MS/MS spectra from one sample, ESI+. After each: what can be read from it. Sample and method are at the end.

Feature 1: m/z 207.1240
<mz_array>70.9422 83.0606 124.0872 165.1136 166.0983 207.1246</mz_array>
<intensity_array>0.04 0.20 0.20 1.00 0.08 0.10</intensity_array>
<ann>"" "C4H7N2+" "C6H10N3+ (C4H5NO lost)" "C8H13N4+ (C2H2O lost)" "C8H12N3O+ (C2H3N lost)" "C10H15N4O+ precursor"</ann>
Annotation: The ion is C10H15N4O+. (p = 0.99). Eluted at 10.2 min.

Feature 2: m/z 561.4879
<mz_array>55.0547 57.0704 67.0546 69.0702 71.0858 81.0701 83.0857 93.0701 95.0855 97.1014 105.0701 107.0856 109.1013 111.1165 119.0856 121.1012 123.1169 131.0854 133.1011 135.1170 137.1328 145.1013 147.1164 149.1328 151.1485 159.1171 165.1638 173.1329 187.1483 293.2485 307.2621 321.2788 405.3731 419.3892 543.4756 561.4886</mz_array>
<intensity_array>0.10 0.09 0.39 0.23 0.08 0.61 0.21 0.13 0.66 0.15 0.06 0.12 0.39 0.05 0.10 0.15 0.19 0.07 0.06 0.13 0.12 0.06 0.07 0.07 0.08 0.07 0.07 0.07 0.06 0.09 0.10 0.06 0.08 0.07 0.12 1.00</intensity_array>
<ann>"C4H7+" "C4H9+" "C5H7+" "C5H9+" "C5H11+" "C6H9+" "C6H11+" "C7H9+" "C7H11+" "C7H13+" "C8H9+" "C8H11+" "C8H13+" "C8H15+" "C9H11+" "C9H13+" "C9H15+" "C10H11+" "C10H13+" "C10H15+" "C10H17+" "C11H13+" "C11H15+" "C11H17+" "C11H19+" "C12H15+" "C12H21+" "C13H17+" "C14H19+" "C19H33O2+" "C20H35O2+" "C21H37O2+" "C27H49O2+" "C28H51O2+" "C36H63O3+ (H2O lost)" "C36H65O4+ precursor"</ann>
Annotation: The ion is C36H65O4+. (p = 1.00). Eluted at 7.8 min.

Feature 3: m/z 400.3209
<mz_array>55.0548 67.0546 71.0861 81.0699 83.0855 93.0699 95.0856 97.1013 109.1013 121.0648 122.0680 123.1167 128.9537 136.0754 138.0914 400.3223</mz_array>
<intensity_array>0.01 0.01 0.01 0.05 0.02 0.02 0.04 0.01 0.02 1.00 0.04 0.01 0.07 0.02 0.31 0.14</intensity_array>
<ann>"" "" "" "C6H9+" "C6H11+" "C7H9+" "C7H11+" "C7H13+" "C8H13+" "C8H9O+" "" "C9H15+" "" "C8H10NO+" "C8H12NO+" "C26H42NO2+ precursor"</ann>
Annotation: C26H41NO2, seen as [M+H]+: FA 18:2 amide of tyramine. The isomer *NCc1cccc(OC)c1 with * = one 18:2 acyl chain fits about as well. Eluted at 7.6 min.

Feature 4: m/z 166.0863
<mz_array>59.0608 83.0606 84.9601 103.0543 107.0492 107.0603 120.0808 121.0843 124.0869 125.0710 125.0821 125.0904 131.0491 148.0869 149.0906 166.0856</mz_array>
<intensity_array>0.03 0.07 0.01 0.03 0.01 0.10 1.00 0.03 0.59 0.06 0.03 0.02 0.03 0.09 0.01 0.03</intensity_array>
<ann>"" "" "" "" "" "" "C8H10N+ phenylalanine immonium" "" "" "" "" "" "" "" "" "C9H12NO2+ precursor"</ann>
Annotation: [M+H]+ of C9H11NO2: Phenylalanine, NC(Cc1ccccc1)C(=O)O. (p = 0.91). Eluted at 8.9 min.
Chance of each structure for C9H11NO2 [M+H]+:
- Phenylalanine, NC(Cc1ccccc1)C(=O)O, p=0.91
- none of these, p=0.09

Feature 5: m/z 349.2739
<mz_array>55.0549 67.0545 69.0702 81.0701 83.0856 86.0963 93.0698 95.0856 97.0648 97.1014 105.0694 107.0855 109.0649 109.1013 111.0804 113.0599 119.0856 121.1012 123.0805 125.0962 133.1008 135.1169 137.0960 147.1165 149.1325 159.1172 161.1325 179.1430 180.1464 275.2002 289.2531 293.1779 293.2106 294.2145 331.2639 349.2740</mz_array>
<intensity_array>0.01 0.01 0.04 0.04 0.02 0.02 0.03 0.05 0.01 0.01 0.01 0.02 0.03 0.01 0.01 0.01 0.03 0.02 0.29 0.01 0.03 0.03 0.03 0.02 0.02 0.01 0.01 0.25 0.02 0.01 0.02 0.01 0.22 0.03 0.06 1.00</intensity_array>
<ann>"" "" "C5H9+" "C6H9+" "C6H11+" "" "C7H9+" "C7H11+" "" "" "" "C8H11+" "C7H9O+" "" "" "" "C9H11+" "C9H13+" "C8H11O+" "" "C10H13+" "C10H15+" "C9H13O+" "C11H15+" "C11H17+" "" "" "C12H19O+" "" "" "C20H33O+ (C2H4O2 lost)" "" "C18H29O3+ (C4H8 lost)" "" "C22H35O2+ (H2O lost)" "C22H37O3+ precursor"</ann>
Annotation: The ion is C22H37O3+. (p = 0.99). Eluted at 7.8 min.

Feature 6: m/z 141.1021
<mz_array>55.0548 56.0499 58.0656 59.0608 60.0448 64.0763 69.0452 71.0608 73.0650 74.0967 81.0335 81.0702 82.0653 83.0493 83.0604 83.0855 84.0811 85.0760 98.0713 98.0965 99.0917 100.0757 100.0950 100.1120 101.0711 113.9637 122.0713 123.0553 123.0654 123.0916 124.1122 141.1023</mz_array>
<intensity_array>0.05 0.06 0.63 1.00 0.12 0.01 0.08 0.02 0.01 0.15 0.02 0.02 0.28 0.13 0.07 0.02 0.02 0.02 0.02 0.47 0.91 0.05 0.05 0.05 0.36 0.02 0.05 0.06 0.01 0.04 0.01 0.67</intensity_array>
<ann>"C4H7+ (C3H6N2O lost)" "C3H6N+ (C4H7NO lost)" "C3H8N+ (C4H5NO lost)" "C2H7N2+ (C5H6O lost)" "C2H6NO+ (C5H7N lost)" "" "C3H5N2+ (C4H8O lost)" "" "" "C4H12N+ (C3HNO lost)" "" "" "C5H8N+ (C2H5NO lost)" "C5H7O+ (C2H6N2 lost)" "C4H7N2+ (C3H6O lost)" "" "" "" "" "C6H12N+ (HNCO lost)" "C5H11N2+ (C2H2O lost)" "C5H10NO+ (C2H3N lost)" "" "" "C4H9N2O+ (C3H4 lost)" "" "" "" "" "C7H11N2+ (H2O lost)" "" "C7H13N2O+ precursor"</ann>
Annotation: The ion is C7H13N2O+. (p = 0.99). Eluted at 11.8 min.

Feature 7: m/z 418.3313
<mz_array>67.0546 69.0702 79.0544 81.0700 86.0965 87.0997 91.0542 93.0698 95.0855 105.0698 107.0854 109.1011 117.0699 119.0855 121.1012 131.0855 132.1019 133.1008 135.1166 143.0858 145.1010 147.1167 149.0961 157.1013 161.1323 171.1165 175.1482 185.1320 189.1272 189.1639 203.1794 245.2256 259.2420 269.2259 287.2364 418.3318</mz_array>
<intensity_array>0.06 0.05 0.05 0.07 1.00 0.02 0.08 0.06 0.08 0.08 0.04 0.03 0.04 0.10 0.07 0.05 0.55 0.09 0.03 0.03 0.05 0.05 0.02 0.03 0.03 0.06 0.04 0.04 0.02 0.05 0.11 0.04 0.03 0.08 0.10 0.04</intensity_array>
<ann>"C5H7+" "C5H9+" "C6H7+" "C6H9+" "C5H12N+" "" "C7H7+" "C7H9+" "C7H11+" "C8H9+" "C8H11+" "" "" "C9H11+" "C9H13+" "C10H11+" "C6H14NO2+" "C10H13+" "" "" "C11H13+" "C11H15+" "" "" "" "C13H15+" "C13H19+" "" "" "C14H21+" "C15H23+" "" "" "C20H29+" "C20H31O+" "C26H44NO3+ precursor"</ann>
Annotation: C26H44NO3+; most likely C26H43NO3 as [M+H]+. No structure assigned. (p = 0.97). Eluted at 7.7 min.

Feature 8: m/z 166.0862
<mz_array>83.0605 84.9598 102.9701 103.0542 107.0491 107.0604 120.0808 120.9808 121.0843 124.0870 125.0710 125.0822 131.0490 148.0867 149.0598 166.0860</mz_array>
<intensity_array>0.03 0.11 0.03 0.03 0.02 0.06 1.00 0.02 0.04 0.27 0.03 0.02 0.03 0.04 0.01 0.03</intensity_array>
<ann>"" "" "" "" "" "" "C8H10N+ phenylalanine immonium" "" "" "" "" "" "" "" "" "C9H12NO2+ precursor"</ann>
Annotation: [M+H]+ of C9H11NO2: Phenylalanine, NC(Cc1ccccc1)C(=O)O. (p = 0.90). Eluted at 8.4 min.
Chance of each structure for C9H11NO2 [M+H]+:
- Phenylalanine, NC(Cc1ccccc1)C(=O)O, p=0.90
- none of these, p=0.10

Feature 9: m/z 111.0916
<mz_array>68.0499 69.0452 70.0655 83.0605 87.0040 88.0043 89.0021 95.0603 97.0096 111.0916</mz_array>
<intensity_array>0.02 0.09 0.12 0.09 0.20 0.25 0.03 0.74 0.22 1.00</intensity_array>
<ann>"" "C3H5N2+ (C3H6 lost)" "C4H8N+ (C2H3N lost)" "C4H7N2+ (C2H4 lost)" "" "" "" "C5H7N2+ (CH4 lost)" "" "C6H11N2+ precursor"</ann>
Annotation: The ion is C6H11N2+. (p = 0.99). Eluted at 9.1 min.

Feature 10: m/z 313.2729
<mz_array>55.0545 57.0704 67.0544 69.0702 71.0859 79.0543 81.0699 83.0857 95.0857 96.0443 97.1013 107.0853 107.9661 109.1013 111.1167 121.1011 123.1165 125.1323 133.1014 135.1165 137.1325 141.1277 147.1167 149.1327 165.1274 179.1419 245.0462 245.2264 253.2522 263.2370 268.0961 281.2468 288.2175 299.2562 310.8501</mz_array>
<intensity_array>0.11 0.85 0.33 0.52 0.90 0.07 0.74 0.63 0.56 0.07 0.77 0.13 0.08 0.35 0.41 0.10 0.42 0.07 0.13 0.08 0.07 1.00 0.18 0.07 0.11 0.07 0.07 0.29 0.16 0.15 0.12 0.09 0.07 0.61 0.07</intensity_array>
<ann>"C4H7+" "C4H9+" "C5H7+" "C5H9+" "C5H11+" "C6H7+" "C6H9+" "C6H11+" "C7H11+" "" "C7H13+" "C8H11+" "" "C8H13+" "C8H15+" "C9H13+" "C9H15+" "C9H17+" "C10H13+" "C10H15+" "C10H17+" "C9H17O+" "C11H15+" "C11H17+" "C11H17O+" "" "" "C18H29+ (CH8O3 lost)" "C17H33O+ (C2H4O2 lost)" "C18H31O+ (CH6O2 lost)" "" "C18H33O2+ (CH4O lost)" "" "" ""</ann>
Annotation: The ion is C19H37O3+. Class: Fatty Acyls. (p = 1.00). Eluted at 7.9 min.

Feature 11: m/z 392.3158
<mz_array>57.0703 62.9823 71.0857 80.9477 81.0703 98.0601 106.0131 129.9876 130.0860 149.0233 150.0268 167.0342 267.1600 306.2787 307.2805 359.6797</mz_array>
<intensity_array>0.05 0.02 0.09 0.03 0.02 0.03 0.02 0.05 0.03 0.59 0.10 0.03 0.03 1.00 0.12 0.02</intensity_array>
<ann>"C4H9+" "" "C5H11+" "" "" "" "" "" "" "C8H5O3+" "" "" "" "C20H36NO+ (C4H6O2 lost)" "" ""</ann>
Annotation: The ion is C24H42NO3+. (p = 0.91). Eluted at 7.9 min.

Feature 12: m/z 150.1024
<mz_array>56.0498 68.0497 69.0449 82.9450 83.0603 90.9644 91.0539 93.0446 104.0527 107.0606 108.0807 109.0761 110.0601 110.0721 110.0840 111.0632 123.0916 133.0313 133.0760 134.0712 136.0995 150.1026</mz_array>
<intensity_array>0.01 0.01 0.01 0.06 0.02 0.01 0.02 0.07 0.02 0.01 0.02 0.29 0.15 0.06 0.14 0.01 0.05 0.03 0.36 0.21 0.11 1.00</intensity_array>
<ann>"C3H6N+ (C5H6N2 lost)" "" "" "" "C4H7N2+ (C4H5N lost)" "" "C7H7+ (CH5N3 lost)" "C5H5N2+ (C3H7N lost)" "" "" "C7H10N+ (CH2N2 lost)" "C6H9N2+ (C2H3N lost)" "" "C5H8N3+ (C3H4 lost)" "" "" "C7H11N2+ (HCN lost)" "" "C8H9N2+ (NH3 lost)" "C7H8N3+ (CH4 lost)" "" "C8H12N3+ precursor"</ann>
Annotation: The ion is C8H12N3+. (p = 1.00). Eluted at 11.8 min.

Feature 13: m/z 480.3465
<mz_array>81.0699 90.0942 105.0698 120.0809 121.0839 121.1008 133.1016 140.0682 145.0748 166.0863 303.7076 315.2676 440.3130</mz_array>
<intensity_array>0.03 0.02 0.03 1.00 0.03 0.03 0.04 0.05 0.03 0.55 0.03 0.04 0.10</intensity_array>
<ann>"" "" "" "C8H10N+" "" "" "" "" "" "C9H12NO2+" "" "" ""</ann>
Annotation: C31H46NO3+; most likely C31H45NO3 as [M+H]+. No structure assigned. (p = 0.97). Eluted at 8.1 min.

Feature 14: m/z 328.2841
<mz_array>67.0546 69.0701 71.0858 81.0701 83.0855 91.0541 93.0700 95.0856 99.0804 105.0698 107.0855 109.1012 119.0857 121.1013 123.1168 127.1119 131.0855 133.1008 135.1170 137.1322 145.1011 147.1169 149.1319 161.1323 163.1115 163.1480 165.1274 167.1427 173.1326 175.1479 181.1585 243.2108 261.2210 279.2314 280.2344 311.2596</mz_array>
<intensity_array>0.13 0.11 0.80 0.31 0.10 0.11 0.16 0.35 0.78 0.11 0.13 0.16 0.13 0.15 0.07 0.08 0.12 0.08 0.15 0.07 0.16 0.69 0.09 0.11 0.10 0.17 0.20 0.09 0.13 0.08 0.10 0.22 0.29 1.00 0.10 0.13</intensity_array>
<ann>"C5H7+" "C5H9+" "C5H11+" "C6H9+" "C6H11+" "C7H7+" "C7H9+" "C7H11+" "C6H11O+" "C8H9+" "C8H11+" "C8H13+" "C9H11+" "C9H13+" "C9H15+" "C8H15O+" "C10H11+" "C10H13+" "C10H15+" "C10H17+" "C11H13+" "C11H15+" "C11H17+" "C12H17+" "C11H15O+" "C12H19+" "C11H17O+" "C11H19O+" "C13H17+" "C13H19+" "C12H21O+" "C18H27+ (CH11NO3 lost)" "C18H29O+ (CH9NO2 lost)" "C18H31O2+ (CH7NO lost)" "" ""</ann>
Annotation: The ion is C19H38NO3+. (p = 1.00). Eluted at 7.6 min.

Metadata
Sample origin: Homo sapiens
MS platform: Q Exactive
Preparation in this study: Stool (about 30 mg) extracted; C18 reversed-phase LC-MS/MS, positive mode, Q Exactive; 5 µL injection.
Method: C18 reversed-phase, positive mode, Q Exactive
Material: feces
Clinical group: inflammatory bowel disease
Study: SEED - Hyperbaric
